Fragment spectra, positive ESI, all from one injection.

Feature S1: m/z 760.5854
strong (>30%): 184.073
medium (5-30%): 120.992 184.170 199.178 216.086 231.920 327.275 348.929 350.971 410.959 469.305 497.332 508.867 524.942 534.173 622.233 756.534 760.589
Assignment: Level 3: PC 34:1 | C42H82NO8P | [M+H]+. Sum composition; the individual chains are not resolved. RT 6.2 min.
Peaks:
  760.589 C42H83NO8P+ (precursor)
  216.086 C9H14NO5+
  184.170 C11H22NO+

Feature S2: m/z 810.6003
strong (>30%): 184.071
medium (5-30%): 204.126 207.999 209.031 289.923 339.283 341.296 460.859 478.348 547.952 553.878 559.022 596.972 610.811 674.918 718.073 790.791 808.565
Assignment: Fragments are those of a phosphatidylcholine. Mass fits PC 38:4, C46H84NO8P, as [M+H]+. Only the total of carbons and double bonds is known. RT 13.5 min.
Peaks:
  207.999 C5H7NO6P+

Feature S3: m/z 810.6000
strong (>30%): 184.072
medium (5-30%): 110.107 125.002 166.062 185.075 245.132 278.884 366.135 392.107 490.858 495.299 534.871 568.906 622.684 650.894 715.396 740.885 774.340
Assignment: Fragments are those of a phosphatidylcholine. Mass fits PC 38:4, C46H84NO8P, as [M+H]+. RT 7.0 min.
Peaks:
  245.132 C19H17+
  166.062 C5H13NO3P+

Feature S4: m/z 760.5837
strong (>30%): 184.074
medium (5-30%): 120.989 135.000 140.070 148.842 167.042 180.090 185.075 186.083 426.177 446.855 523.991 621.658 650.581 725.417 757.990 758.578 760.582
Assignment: Fragments are those of a phosphatidylcholine. Mass fits PC 34:1, C42H82NO8P, as [M+H]+. Only the total of carbons and double bonds is known. RT 6.5 min.
Peaks:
  140.070 C7H10NO2+

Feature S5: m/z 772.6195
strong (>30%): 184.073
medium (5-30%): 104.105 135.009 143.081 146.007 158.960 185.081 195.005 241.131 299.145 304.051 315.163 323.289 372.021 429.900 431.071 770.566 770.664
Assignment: [M+H]+ of PC O-36:2, C44H86NO7P (rule-based lipid annotation). RT 11.0 min.
Peaks:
  195.005 C5H8O6P+
  185.081 C9H13O4+

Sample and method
Instrument: maXis
Run type: blank
Project: 3D WinCF Tubes
MassIVE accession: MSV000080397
